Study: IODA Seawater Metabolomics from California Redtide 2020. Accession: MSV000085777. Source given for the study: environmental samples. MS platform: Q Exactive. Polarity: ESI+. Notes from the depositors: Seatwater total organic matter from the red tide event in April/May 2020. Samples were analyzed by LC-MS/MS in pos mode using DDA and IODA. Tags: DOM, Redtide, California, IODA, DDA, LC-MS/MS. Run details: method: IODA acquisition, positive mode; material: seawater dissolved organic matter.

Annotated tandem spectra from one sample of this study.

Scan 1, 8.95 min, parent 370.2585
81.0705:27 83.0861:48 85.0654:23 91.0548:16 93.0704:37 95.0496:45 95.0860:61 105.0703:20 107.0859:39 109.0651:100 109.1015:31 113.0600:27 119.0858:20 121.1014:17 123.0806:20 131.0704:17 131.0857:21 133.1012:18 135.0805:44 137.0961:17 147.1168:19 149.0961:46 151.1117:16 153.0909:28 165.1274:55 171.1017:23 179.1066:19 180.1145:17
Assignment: Ion C20H36NO5+, likely [M+NH4]+ of C20H32O5; structure open. (p = 0.95).
Peak assignments: 81.0705 C6H9+; 83.0861 C6H11+; 85.0654 C5H9O+; 91.0548 C7H7+; 93.0704 C7H9+; 95.0496 C6H7O+; 95.0860 C7H11+; 105.0703 C8H9+; 107.0859 C8H11+; 109.0651 C7H9O+; 109.1015 C8H13+; 113.0600 C6H9O2+; 119.0858 C9H11+; 123.0806 C8H11O+; 131.0704 C6H11O3+; 131.0857 C10H11+; 135.0805 C9H11O+; 137.0961 C9H13O+; 147.1168 C11H15+; 149.0961 C10H13O+; 151.1117 C10H15O+; 153.0909 C9H13O2+; 165.1274 C11H17O+; 171.1017 C9H15O3+; 179.1066 C11H15O2+; 180.1145 C11H16O2+•

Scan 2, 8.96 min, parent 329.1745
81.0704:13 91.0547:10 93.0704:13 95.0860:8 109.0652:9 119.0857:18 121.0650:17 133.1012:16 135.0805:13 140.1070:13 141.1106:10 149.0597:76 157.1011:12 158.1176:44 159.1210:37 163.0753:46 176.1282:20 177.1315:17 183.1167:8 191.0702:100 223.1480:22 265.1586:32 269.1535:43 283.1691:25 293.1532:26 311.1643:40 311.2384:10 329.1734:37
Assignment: The ion is C20H25O4+. (p = 1.00).
Structure candidates for C20H24O4 [M+H]+, most likely first: Crocetin, CC(C=CC=C(C)C(=O)O)=CC=CC=C(C)C=CC=C(C)C(=O)O: 24%; something else: 76%
Peak assignments: 81.0704 C6H9+; 91.0547 C7H7+; 93.0704 C7H9+; 95.0860 C7H11+; 109.0652 C7H9O+; 119.0857 C9H11+; 121.0650 C8H9O+; 135.0805 C9H11O+; 149.0597 C9H9O2+; 157.1011 C12H13+; 163.0753 C10H11O2+; 183.1167 C14H15+; 191.0702 C11H11O3+; 223.1480 C17H19+; 265.1586 C19H21O+ (CH2O2 + H2O lost); 269.1535 C18H21O2+ (C2H4O2 lost); 283.1691 C19H23O2+ (CH2O2 lost); 293.1532 C20H21O2+ (2 H2O lost); 311.1643 C20H23O3+ (H2O lost); 329.1734 C20H25O4+ precursor

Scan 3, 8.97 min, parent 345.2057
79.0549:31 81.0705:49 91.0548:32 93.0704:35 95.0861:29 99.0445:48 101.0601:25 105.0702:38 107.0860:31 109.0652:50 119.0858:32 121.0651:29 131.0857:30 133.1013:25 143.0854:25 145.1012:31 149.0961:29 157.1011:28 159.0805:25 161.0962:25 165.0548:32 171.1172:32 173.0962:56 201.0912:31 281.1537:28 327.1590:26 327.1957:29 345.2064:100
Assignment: The ion is C21H29O4+. (p = 1.00).
Peak assignments: 79.0549 C6H7+; 81.0705 C6H9+; 91.0548 C7H7+; 93.0704 C7H9+; 95.0861 C7H11+; 99.0445 C5H7O2+; 101.0601 C5H9O2+; 105.0702 C8H9+; 107.0860 C8H11+; 109.0652 C7H9O+; 119.0858 C9H11+; 121.0651 C8H9O+; 131.0857 C10H11+; 143.0854 C11H11+; 149.0961 C10H13O+; 157.1011 C12H13+; 159.0805 C11H11O+; 161.0962 C11H13O+; 165.0548 C9H9O3+; 171.1172 C13H15+; 173.0962 C12H13O+; 201.0912 C13H13O2+; 281.1537 C19H21O2+ (C2H8O2 lost); 327.1957 C21H27O3+ (H2O lost); 345.2064 C21H29O4+ precursor

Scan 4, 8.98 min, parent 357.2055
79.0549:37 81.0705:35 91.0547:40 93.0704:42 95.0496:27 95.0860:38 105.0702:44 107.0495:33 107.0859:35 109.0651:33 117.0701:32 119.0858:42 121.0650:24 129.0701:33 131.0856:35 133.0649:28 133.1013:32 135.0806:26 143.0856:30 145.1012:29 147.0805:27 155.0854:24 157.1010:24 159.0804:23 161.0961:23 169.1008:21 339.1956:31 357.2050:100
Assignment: The ion is C22H29O4+. (p = 1.00).
Peak assignments: 79.0549 C6H7+; 81.0705 C6H9+; 91.0547 C7H7+; 93.0704 C7H9+; 95.0496 C6H7O+; 95.0860 C7H11+; 105.0702 C8H9+; 107.0495 C7H7O+; 107.0859 C8H11+; 109.0651 C7H9O+; 117.0701 C9H9+; 119.0858 C9H11+; 121.0650 C8H9O+; 129.0701 C10H9+; 131.0856 C10H11+; 133.0649 C9H9O+; 135.0806 C9H11O+; 143.0856 C11H11+; 147.0805 C10H11O+; 155.0854 C12H11+; 157.1010 C12H13+; 159.0804 C11H11O+; 161.0961 C11H13O+; 169.1008 C13H13+; 339.1956 C22H27O3+ (H2O lost); 357.2050 C22H29O4+ precursor

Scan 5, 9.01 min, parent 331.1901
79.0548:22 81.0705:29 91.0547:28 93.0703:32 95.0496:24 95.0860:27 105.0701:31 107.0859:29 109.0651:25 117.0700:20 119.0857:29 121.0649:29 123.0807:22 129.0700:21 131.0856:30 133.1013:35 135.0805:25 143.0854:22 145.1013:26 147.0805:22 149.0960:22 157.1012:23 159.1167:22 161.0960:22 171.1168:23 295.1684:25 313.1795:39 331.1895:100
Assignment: The ion is C20H27O4+. (p = 0.99).
Peak assignments: 79.0548 C6H7+; 81.0705 C6H9+; 91.0547 C7H7+; 93.0703 C7H9+; 95.0496 C6H7O+; 95.0860 C7H11+; 105.0701 C8H9+; 107.0859 C8H11+; 109.0651 C7H9O+; 117.0700 C9H9+; 119.0857 C9H11+; 121.0649 C8H9O+; 123.0807 C8H11O+; 129.0700 C10H9+; 131.0856 C10H11+; 135.0805 C9H11O+; 143.0854 C11H11+; 147.0805 C10H11O+; 149.0960 C10H13O+; 157.1012 C12H13+; 159.1167 C12H15+; 161.0960 C11H13O+; 171.1168 C13H15+; 313.1795 C20H25O3+ (H2O lost); 331.1895 C20H27O4+ precursor

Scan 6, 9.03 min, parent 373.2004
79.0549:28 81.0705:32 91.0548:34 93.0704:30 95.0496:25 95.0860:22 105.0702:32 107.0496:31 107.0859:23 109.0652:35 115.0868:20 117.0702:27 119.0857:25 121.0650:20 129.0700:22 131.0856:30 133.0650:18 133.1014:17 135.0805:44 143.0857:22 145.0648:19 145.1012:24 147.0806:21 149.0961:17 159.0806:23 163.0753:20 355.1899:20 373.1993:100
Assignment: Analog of Canrenoic acid (CC12CCC(=O)C=C1C=CC1C2CCC2(C)C1CCC2(O)CCC(=O)O); mass difference +13.9793, +O -H2. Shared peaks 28, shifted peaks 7. Formula C22H28O5, [M+H]+. The formula is firmer than the structure.
Peak assignments: 79.0549 C6H7+; 81.0705 C6H9+; 91.0548 C7H7+; 93.0704 C7H9+; 95.0496 C6H7O+; 95.0860 C7H11+; 105.0702 C8H9+; 107.0496 C7H7O+; 107.0859 C8H11+; 109.0652 C7H9O+; 117.0702 C9H9+; 119.0857 C9H11+; 121.0650 C8H9O+; 129.0700 C10H9+; 131.0856 C10H11+; 133.0650 C9H9O+; 135.0805 C9H11O+; 143.0857 C11H11+; 145.0648 C10H9O+; 147.0806 C10H11O+; 149.0961 C10H13O+; 159.0806 C11H11O+; 163.0753 C10H11O2+; 373.1993 C22H29O5+ precursor

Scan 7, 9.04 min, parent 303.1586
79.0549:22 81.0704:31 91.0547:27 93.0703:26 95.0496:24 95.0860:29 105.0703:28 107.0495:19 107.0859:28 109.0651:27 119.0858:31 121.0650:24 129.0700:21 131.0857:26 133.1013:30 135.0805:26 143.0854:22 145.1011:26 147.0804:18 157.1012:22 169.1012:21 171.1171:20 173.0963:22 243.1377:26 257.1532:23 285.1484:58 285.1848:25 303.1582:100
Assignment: The ion is C18H23O4+. (p = 0.98).
Peak assignments: 79.0549 C6H7+; 81.0704 C6H9+; 91.0547 C7H7+; 93.0703 C7H9+; 95.0496 C6H7O+; 95.0860 C7H11+; 105.0703 C8H9+; 107.0495 C7H7O+; 107.0859 C8H11+; 109.0651 C7H9O+; 119.0858 C9H11+; 121.0650 C8H9O+; 129.0700 C10H9+; 131.0857 C10H11+; 135.0805 C9H11O+; 143.0854 C11H11+; 147.0804 C10H11O+; 157.1012 C12H13+; 169.1012 C13H13+; 171.1171 C13H15+; 173.0963 C12H13O+; 243.1377 C16H19O2+ (C2H4O2 lost); 257.1532 C17H21O2+ (CH2O2 lost); 285.1484 C18H21O3+ (H2O lost); 303.1582 C18H23O4+ precursor

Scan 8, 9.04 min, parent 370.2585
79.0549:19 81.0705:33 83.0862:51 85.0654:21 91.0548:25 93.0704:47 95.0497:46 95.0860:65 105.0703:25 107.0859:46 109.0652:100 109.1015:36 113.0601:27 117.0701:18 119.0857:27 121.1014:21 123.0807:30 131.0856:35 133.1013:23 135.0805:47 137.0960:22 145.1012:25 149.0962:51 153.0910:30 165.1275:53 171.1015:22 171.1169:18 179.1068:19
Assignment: The ion is C20H36NO5+. (p = 1.00).
Peak assignments: 79.0549 C6H7+; 81.0705 C6H9+; 83.0862 C6H11+; 85.0654 C5H9O+; 91.0548 C7H7+; 93.0704 C7H9+; 95.0497 C6H7O+; 95.0860 C7H11+; 105.0703 C8H9+; 107.0859 C8H11+; 109.0652 C7H9O+; 109.1015 C8H13+; 113.0601 C6H9O2+; 117.0701 C9H9+; 119.0857 C9H11+; 123.0807 C8H11O+; 131.0856 C10H11+; 135.0805 C9H11O+; 137.0960 C9H13O+; 149.0962 C10H13O+; 153.0910 C9H13O2+; 165.1275 C11H17O+; 171.1015 C9H15O3+; 171.1169 C13H15+; 179.1068 C11H15O2+

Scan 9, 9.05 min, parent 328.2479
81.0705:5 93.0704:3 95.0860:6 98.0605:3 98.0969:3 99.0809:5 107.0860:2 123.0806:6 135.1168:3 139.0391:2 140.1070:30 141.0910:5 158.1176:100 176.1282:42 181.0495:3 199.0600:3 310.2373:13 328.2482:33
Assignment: [M+H]+ of C18H33NO4; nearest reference CC(C)CC1NC(=O)CCCCCCCC(C)OC(=O)CC1O, or a close isomer.
Peak assignments: 107.0860 C8H11+; 123.0806 C8H11O+; 135.1168 C10H15+; 140.1070 C8H14NO+; 158.1176 C8H16NO2+; 176.1282 C8H18NO3+; 310.2373 C18H32NO3+ (H2O lost); 328.2482 C18H34NO4+ precursor

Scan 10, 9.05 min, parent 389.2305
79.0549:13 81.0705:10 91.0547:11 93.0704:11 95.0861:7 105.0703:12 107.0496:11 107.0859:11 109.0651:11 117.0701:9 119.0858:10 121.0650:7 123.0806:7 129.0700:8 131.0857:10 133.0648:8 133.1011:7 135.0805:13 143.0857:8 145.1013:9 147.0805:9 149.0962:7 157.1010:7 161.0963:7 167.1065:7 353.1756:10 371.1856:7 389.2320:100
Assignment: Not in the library, but it fragments like Canrenoic acid (CC12CCC(=O)C=C1C=CC1C2CCC2(C)C1CCC2(O)CCC(=O)O) offset by +30.0106 = +CH2O. (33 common, 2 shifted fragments) So [M+H]+ of C23H32O5. The scaffold is a hypothesis.
Peak assignments: 79.0549 C6H7+; 81.0705 C6H9+; 91.0547 C7H7+; 93.0704 C7H9+; 95.0861 C7H11+; 105.0703 C8H9+; 107.0496 C7H7O+; 107.0859 C8H11+; 109.0651 C7H9O+; 117.0701 C9H9+; 119.0858 C9H11+; 121.0650 C8H9O+; 123.0806 C8H11O+; 129.0700 C10H9+; 131.0857 C10H11+; 133.0648 C9H9O+; 135.0805 C9H11O+; 143.0857 C11H11+; 147.0805 C10H11O+; 149.0962 C10H13O+; 157.1010 C12H13+; 161.0963 C11H13O+; 389.2320 C23H33O5+ precursor

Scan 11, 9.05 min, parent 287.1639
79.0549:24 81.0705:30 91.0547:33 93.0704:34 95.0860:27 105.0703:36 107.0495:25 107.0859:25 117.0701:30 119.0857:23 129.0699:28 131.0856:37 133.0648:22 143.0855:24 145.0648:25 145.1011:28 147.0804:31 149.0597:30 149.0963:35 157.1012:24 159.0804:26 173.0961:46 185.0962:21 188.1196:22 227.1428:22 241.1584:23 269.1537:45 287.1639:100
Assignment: The ion is C18H23O3+. (p = 1.00).
Peak assignments: 79.0549 C6H7+; 81.0705 C6H9+; 91.0547 C7H7+; 93.0704 C7H9+; 95.0860 C7H11+; 105.0703 C8H9+; 107.0495 C7H7O+; 107.0859 C8H11+; 117.0701 C9H9+; 119.0857 C9H11+; 129.0699 C10H9+; 131.0856 C10H11+; 133.0648 C9H9O+; 143.0855 C11H11+; 145.0648 C10H9O+; 147.0804 C10H11O+; 149.0597 C9H9O2+; 149.0963 C10H13O+; 157.1012 C12H13+; 159.0804 C11H11O+; 173.0961 C12H13O+; 185.0962 C13H13O+; 188.1196 C13H16O+•; 227.1428 C16H19O+ (C2H4O2 lost); 241.1584 C17H21O+ (CH2O2 lost); 269.1537 C18H21O2+ (H2O lost); 287.1639 C18H23O3+ precursor

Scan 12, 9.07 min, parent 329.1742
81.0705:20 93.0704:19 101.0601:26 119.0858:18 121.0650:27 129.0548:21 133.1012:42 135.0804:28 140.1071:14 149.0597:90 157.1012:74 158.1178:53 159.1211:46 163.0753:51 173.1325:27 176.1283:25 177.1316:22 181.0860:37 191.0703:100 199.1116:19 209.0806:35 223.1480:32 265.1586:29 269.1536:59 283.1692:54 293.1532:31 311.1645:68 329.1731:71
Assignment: The ion is C20H25O4+. (p = 1.00).
Structure candidates for C20H24O4 [M+H]+, most likely first: Crocetin, CC(C=CC=C(C)C(=O)O)=CC=CC=C(C)C=CC=C(C)C(=O)O: 24%; something else: 76%
Peak assignments: 81.0705 C6H9+; 93.0704 C7H9+; 101.0601 C5H9O2+; 119.0858 C9H11+; 121.0650 C8H9O+; 129.0548 C6H9O3+; 135.0804 C9H11O+; 149.0597 C9H9O2+; 157.1012 C12H13+; 163.0753 C10H11O2+; 173.1325 C13H17+; 181.0860 C10H13O3+; 191.0703 C11H11O3+; 199.1116 C14H15O+; 209.0806 C11H13O4+; 223.1480 C17H19+; 265.1586 C19H21O+ (CH2O2 + H2O lost); 269.1536 C18H21O2+ (C2H4O2 lost); 283.1692 C19H23O2+ (CH2O2 lost); 293.1532 C20H21O2+ (2 H2O lost); 311.1645 C20H23O3+ (H2O lost); 329.1731 C20H25O4+ precursor

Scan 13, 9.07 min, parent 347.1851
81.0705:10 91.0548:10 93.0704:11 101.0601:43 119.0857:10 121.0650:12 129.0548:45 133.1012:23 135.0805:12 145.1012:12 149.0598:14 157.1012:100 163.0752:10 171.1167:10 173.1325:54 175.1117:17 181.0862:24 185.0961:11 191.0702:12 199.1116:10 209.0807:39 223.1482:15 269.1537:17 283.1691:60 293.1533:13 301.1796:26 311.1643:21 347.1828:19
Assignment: The ion is C20H27O5+. (p = 1.00).
Peak assignments: 81.0705 C6H9+; 91.0548 C7H7+; 93.0704 C7H9+; 101.0601 C5H9O2+; 119.0857 C9H11+; 121.0650 C8H9O+; 129.0548 C6H9O3+; 135.0805 C9H11O+; 149.0598 C9H9O2+; 157.1012 C12H13+; 163.0752 C10H11O2+; 171.1167 C13H15+; 173.1325 C13H17+; 175.1117 C12H15O+; 181.0862 C10H13O3+; 185.0961 C13H13O+; 191.0702 C11H11O3+; 199.1116 C14H15O+; 209.0807 C11H13O4+; 223.1482 C17H19+; 269.1537 C18H21O2+ (C2H6O3 lost); 283.1691 C19H23O2+ (CH2O2 + H2O lost); 293.1533 C20H21O2+ (3 H2O lost); 301.1796 C19H25O3+ (CH2O2 lost); 311.1643 C20H23O3+ (2 H2O lost); 347.1828 C20H27O5+ precursor

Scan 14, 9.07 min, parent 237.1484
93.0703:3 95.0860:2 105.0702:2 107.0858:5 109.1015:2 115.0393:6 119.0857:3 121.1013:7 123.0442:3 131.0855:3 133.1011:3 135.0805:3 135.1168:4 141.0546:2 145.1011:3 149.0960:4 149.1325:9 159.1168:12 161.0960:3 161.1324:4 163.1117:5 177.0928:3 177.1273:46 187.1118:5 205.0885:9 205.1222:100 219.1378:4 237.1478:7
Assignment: Ion C14H21O3+, likely [M+H]+ of C14H20O3; structure open. (p = 0.91).
Peak assignments: 107.0858 C8H11+; 115.0393 C5H7O3+; 149.1325 C11H17+ (C3H4O3 lost); 159.1168 C12H15+ (C2H6O3 lost); 161.1324 C12H17+ (C2H4O3 lost); 163.1117 C11H15O+ (C3H6O2 lost); 177.1273 C12H17O+ (C2H4O2 lost); 187.1118 C13H15O+ (CH6O2 lost); 205.1222 C13H17O2+ (CH4O lost); 237.1478 C14H21O3+ precursor

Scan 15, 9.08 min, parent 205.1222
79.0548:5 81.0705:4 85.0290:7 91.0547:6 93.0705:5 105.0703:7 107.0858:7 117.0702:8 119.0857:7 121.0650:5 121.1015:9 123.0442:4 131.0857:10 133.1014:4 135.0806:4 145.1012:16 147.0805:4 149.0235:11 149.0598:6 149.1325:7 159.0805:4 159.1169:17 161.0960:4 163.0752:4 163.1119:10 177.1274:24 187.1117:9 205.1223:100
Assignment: The ion is C13H17O2+. (p = 1.00).
Peak assignments: 79.0548 C6H7+; 81.0705 C6H9+; 85.0290 C4H5O2+; 91.0547 C7H7+; 93.0705 C7H9+; 105.0703 C8H9+; 107.0858 C8H11+ (C5H6O2 lost); 117.0702 C9H9+ (C4H8O2 lost); 119.0857 C9H11+ (C4H6O2 lost); 121.0650 C8H9O+ (C5H8O lost); 123.0442 C7H7O2+ (C6H10 lost); 131.0857 C10H11+ (C3H6O2 lost); 135.0806 C9H11O+ (C4H6O lost); 147.0805 C10H11O+ (C3H6O lost); 149.0598 C9H9O2+ (C4H8 lost); 149.1325 C11H17+ (C2O2 lost); 159.0805 C11H11O+ (C2H6O lost); 159.1169 C12H15+ (CH2O2 lost); 161.0960 C11H13O+ (C2H4O lost); 163.0752 C10H11O2+ (C3H6 lost); 163.1119 C11H15O+ (C2H2O lost); 177.1274 C12H17O+ (CO lost); 187.1117 C13H15O+ (H2O lost); 205.1223 C13H17O2+ precursor

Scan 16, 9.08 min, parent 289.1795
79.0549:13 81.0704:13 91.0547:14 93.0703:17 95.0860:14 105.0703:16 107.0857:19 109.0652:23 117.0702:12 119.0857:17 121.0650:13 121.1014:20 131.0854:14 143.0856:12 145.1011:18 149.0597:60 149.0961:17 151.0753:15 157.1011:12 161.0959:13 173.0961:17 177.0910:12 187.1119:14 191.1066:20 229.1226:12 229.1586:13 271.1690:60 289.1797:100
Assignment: Ion C18H25O3+, likely [M+H]+ of C18H24O3; structure open. (p = 0.85).
Peak assignments: 79.0549 C6H7+; 81.0704 C6H9+; 91.0547 C7H7+; 93.0703 C7H9+; 95.0860 C7H11+; 105.0703 C8H9+; 107.0857 C8H11+; 109.0652 C7H9O+; 117.0702 C9H9+; 119.0857 C9H11+; 121.0650 C8H9O+; 131.0854 C10H11+; 143.0856 C11H11+; 149.0597 C9H9O2+; 149.0961 C10H13O+; 151.0753 C9H11O2+; 157.1011 C12H13+; 161.0959 C11H13O+; 173.0961 C12H13O+; 177.0910 C11H13O2+; 187.1119 C13H15O+; 191.1066 C12H15O2+ (C6H10O lost); 229.1226 C15H17O2+ (C3H8O lost); 229.1586 C16H21O+ (C2H4O2 lost); 271.1690 C18H23O2+ (H2O lost); 289.1797 C18H25O3+ precursor

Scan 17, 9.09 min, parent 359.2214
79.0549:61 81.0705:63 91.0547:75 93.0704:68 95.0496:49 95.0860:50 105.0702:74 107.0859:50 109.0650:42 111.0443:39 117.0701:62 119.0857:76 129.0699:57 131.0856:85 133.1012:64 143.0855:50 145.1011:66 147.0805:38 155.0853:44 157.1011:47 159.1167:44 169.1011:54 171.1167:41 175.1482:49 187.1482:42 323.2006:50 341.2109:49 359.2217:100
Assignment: Ion C22H31O4+, likely [M+H]+ of C22H30O4; structure open. (p = 0.95).
Structure candidates for C22H30O4 [M+H]+, most likely first: Canrenoic acid, CC12CCC(=O)C=C1C=CC1C2CCC2(C)C1CCC2(O)CCC(=O)O: 24%; 13-epi-13-J4-NeuroP, CCC1C(=O)C=CC1C=CC(O)CC=CCC=CCC=CCCC(=O)O: 4%; something else: 72%
Peak assignments: 79.0549 C6H7+; 81.0705 C6H9+; 91.0547 C7H7+; 93.0704 C7H9+; 95.0496 C6H7O+; 95.0860 C7H11+; 105.0702 C8H9+; 107.0859 C8H11+; 109.0650 C7H9O+; 111.0443 C6H7O2+; 117.0701 C9H9+; 119.0857 C9H11+; 129.0699 C10H9+; 131.0856 C10H11+; 143.0855 C11H11+; 147.0805 C10H11O+; 155.0853 C12H11+; 157.1011 C12H13+; 159.1167 C12H15+; 169.1011 C13H13+; 171.1167 C13H15+; 175.1482 C13H19+; 187.1482 C14H19+; 323.2006 C22H27O2+ (2 H2O lost); 341.2109 C22H29O3+ (H2O lost); 359.2217 C22H31O4+ precursor

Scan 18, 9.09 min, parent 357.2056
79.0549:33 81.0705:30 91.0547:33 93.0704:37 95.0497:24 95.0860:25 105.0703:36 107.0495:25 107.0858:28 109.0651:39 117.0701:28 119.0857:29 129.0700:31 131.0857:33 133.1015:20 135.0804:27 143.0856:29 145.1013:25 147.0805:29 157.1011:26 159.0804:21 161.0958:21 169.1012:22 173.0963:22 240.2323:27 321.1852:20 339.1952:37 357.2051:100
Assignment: The ion is C22H29O4+. (p = 1.00).
Peak assignments: 79.0549 C6H7+; 81.0705 C6H9+; 91.0547 C7H7+; 93.0704 C7H9+; 95.0497 C6H7O+; 95.0860 C7H11+; 105.0703 C8H9+; 107.0495 C7H7O+; 107.0858 C8H11+; 109.0651 C7H9O+; 117.0701 C9H9+; 119.0857 C9H11+; 129.0700 C10H9+; 131.0857 C10H11+; 135.0804 C9H11O+; 143.0856 C11H11+; 147.0805 C10H11O+; 157.1011 C12H13+; 159.0804 C11H11O+; 161.0958 C11H13O+; 169.1012 C13H13+; 173.0963 C12H13O+; 321.1852 C22H25O2+ (2 H2O lost); 339.1952 C22H27O3+ (H2O lost); 357.2051 C22H29O4+ precursor

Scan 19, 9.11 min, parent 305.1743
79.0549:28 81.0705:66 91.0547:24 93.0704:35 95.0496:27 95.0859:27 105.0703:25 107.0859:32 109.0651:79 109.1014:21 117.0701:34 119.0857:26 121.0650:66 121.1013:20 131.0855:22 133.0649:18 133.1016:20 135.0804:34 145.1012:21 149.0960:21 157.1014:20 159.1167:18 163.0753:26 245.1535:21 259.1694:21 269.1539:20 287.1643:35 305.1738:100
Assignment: The ion is C18H25O4+. (p = 1.00).
Peak assignments: 79.0549 C6H7+; 81.0705 C6H9+; 91.0547 C7H7+; 93.0704 C7H9+; 95.0496 C6H7O+; 95.0859 C7H11+; 105.0703 C8H9+; 107.0859 C8H11+; 109.0651 C7H9O+; 109.1014 C8H13+; 117.0701 C9H9+; 119.0857 C9H11+; 121.0650 C8H9O+; 131.0855 C10H11+; 133.0649 C9H9O+; 135.0804 C9H11O+; 149.0960 C10H13O+; 157.1014 C12H13+; 159.1167 C12H15+; 163.0753 C10H11O2+; 245.1535 C16H21O2+ (C2H4O2 lost); 259.1694 C17H23O2+ (CH2O2 lost); 269.1539 C18H21O2+ (2 H2O lost); 287.1643 C18H23O3+ (H2O lost); 305.1738 C18H25O4+ precursor

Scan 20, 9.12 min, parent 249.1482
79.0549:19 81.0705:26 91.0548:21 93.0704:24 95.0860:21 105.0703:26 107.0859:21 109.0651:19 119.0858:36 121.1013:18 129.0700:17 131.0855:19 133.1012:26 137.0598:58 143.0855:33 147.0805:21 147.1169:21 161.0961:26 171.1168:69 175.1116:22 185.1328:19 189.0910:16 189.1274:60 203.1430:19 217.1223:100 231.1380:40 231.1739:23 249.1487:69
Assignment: The ion is C15H21O3+. (p = 1.00).
Peak assignments: 79.0549 C6H7+; 81.0705 C6H9+; 91.0548 C7H7+; 93.0704 C7H9+; 95.0860 C7H11+; 105.0703 C8H9+; 107.0859 C8H11+; 109.0651 C7H9O+; 119.0858 C9H11+; 129.0700 C10H9+; 131.0855 C10H11+; 137.0598 C8H9O2+; 143.0855 C11H11+; 147.0805 C10H11O+; 147.1169 C11H15+; 161.0961 C11H13O+ (C4H8O2 lost); 171.1168 C13H15+ (C2H6O3 lost); 175.1116 C12H15O+ (C3H6O2 lost); 185.1328 C14H17+ (CH2O2 + H2O lost); 189.0910 C12H13O2+ (C3H8O lost); 189.1274 C13H17O+ (C2H4O2 lost); 203.1430 C14H19O+ (CH2O2 lost); 217.1223 C14H17O2+ (CH4O lost); 231.1380 C15H19O2+ (H2O lost); 249.1487 C15H21O3+ precursor

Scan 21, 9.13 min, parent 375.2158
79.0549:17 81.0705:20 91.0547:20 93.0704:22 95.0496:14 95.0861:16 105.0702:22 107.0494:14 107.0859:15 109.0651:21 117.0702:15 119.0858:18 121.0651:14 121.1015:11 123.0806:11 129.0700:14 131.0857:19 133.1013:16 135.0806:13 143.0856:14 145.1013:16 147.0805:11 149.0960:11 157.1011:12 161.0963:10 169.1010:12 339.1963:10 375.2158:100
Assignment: The ion is C20H32NaO5+. Another ion of the same compound would help confirm this. (p = 0.91).
Peak assignments: 79.0549 C6H7+; 81.0705 C6H9+; 91.0547 C7H7+; 93.0704 C7H9+; 95.0496 C6H7O+; 95.0861 C7H11+; 105.0702 C8H9+; 107.0494 C7H7O+; 107.0859 C8H11+; 109.0651 C7H9O+; 117.0702 C9H9+; 119.0858 C9H11+; 121.0651 C8H9O+; 123.0806 C8H11O+; 129.0700 C10H9+; 131.0857 C10H11+; 135.0806 C9H11O+; 143.0856 C11H11+; 147.0805 C10H11O+; 149.0960 C10H13O+; 157.1011 C12H13+; 161.0963 C11H13O+; 169.1010 C13H13+; 375.2158 C20H32NaO5+ precursor

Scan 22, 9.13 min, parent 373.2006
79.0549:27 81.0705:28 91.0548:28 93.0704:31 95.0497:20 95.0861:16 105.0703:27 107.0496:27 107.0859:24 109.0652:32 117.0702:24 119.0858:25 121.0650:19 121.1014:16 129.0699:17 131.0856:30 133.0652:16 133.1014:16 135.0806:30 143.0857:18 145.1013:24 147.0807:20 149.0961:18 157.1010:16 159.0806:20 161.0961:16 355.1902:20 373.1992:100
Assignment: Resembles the [M+H]+ spectrum of Canrenoic acid (CC12CCC(=O)C=C1C=CC1C2CCC2(C)C1CCC2(O)CCC(=O)O, m/z 359.2217); the precursor differs by +O -H2. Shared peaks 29, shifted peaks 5. Likely C22H28O5, observed as [M+H]+. The formula is firmer than the structure.
Peak assignments: 79.0549 C6H7+; 81.0705 C6H9+; 91.0548 C7H7+; 93.0704 C7H9+; 95.0497 C6H7O+; 95.0861 C7H11+; 105.0703 C8H9+; 107.0496 C7H7O+; 107.0859 C8H11+; 109.0652 C7H9O+; 117.0702 C9H9+; 119.0858 C9H11+; 121.0650 C8H9O+; 129.0699 C10H9+; 131.0856 C10H11+; 133.0652 C9H9O+; 135.0806 C9H11O+; 143.0857 C11H11+; 147.0807 C10H11O+; 149.0961 C10H13O+; 157.1010 C12H13+; 159.0806 C11H11O+; 161.0961 C11H13O+; 373.1992 C22H29O5+ precursor
